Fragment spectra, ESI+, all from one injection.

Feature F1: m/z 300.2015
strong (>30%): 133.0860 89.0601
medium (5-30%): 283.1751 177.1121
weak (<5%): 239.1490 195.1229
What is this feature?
Hexaethylene glycol, OCCOCCOCCOCCOCCOCCO or a close isomer (C12H26O7, [M+NH4]+). Class: Organooxygen compounds. Estimated probability 0.95. Observed at 541 s.
Structure candidates for C12H26O7 [M+NH4]+, most likely first: Hexaethylene glycol, OCCOCCOCCOCCOCCOCCO 47%; none of these 53%

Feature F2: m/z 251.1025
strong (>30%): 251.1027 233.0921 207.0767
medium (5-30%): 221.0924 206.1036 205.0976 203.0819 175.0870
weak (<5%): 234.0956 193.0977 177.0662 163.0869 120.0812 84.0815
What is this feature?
The ion is C12H15N2O4+. Estimated probability 0.96. Observed at 545 s.

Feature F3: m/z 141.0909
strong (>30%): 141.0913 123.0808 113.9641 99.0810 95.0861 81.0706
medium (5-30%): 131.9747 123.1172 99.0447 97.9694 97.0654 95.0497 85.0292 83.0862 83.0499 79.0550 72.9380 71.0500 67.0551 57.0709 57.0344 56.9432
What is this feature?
C8H13O2+; most likely C8H12O2 as [M+H]+. No structure assigned. Estimated probability 0.82. Observed at 546 s.

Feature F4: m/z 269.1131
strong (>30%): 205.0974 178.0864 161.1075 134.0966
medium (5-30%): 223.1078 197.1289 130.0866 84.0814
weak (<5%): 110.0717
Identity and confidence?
The ion is C12H17N2O5+. Estimated probability 1.00. Observed at 546 s.

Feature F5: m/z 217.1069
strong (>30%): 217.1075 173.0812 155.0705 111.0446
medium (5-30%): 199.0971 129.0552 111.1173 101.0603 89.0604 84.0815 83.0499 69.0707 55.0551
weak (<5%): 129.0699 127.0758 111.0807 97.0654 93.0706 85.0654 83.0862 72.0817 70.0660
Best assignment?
Precursor ion composition C10H17O5+; no structure assigned. Observed at 547 s.

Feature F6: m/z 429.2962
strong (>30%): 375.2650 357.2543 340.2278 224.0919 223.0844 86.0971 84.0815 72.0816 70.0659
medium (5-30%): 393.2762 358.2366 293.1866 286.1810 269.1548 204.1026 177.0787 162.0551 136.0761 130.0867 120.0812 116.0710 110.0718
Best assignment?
C22H41N2O6+; most likely C22H40N2O6 as [M+H]+. No structure assigned. Estimated probability 0.89. Observed at 547 s.

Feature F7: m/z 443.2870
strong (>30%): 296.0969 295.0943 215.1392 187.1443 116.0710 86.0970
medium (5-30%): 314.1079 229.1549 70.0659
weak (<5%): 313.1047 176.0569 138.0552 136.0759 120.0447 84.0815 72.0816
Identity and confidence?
C21H39N4O6+; most likely C21H38N4O6 as [M+H]+. No structure assigned. Estimated probability 0.94. Observed at 548 s.
Structure candidates for C21H38N4O6 [M+H]+, most likely first: CCC(C)C(NC(=O)C(N)C(C)O)C(=O)NC(C(=O)N1CCCC1C(=O)O)C(C)CC (in silico) 7%; CCC(C)C(NC(=O)C(N)C(C)O)C(=O)NC(CC(C)C)C(=O)N1CCCC1C(=O)O (in silico) 4%; none of these 89%

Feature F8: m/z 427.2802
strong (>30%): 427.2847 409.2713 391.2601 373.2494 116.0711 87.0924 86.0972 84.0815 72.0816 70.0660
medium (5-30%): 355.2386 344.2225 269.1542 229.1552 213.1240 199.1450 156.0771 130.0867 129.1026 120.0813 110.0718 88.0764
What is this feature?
Best ion formula, uncertain: C22H39N2O6+. Estimated probability 0.56. Observed at 549 s.

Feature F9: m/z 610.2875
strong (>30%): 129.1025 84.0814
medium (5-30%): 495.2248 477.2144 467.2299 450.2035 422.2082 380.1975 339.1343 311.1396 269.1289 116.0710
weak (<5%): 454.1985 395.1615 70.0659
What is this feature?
C31H40N5O8+; most likely C31H39N5O8 as [M+H]+. No structure assigned. Class: Carboxylic acids and derivatives. Estimated probability 0.97. Observed at 550 s.

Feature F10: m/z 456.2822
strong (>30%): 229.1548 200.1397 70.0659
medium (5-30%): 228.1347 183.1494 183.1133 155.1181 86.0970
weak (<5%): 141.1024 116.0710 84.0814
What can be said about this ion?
The ion is C21H38N5O6+. Estimated probability 0.99. Observed at 551 s.

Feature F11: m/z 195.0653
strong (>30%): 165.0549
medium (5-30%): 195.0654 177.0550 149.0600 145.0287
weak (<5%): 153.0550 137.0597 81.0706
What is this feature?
The ion is C10H11O4+. Estimated probability 1.00. Observed at 551 s.

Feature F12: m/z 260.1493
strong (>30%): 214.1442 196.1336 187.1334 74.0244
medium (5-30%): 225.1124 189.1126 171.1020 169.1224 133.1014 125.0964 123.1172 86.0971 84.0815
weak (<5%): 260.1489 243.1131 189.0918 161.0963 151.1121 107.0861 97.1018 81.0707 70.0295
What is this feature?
C12H22NO5+; most likely C12H21NO5 as [M+H]+. No structure assigned. Estimated probability 0.96. Observed at 552 s.
Structure candidates for C12H21NO5 [M+H]+, most likely first: NC(CC(=O)CCCCCCCC(=O)O)C(=O)O (in silico) 13%; none of these 87%

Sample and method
Species: Mus musculus
Acquired on: Q-Exactive
Study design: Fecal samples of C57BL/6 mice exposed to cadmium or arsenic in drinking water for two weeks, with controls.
Strain: C57BL/6
Material: feces
Medium: drinking water
Time: 2 weeks exposure
Method: nanoLC Q-Exactive positive DDA
Study: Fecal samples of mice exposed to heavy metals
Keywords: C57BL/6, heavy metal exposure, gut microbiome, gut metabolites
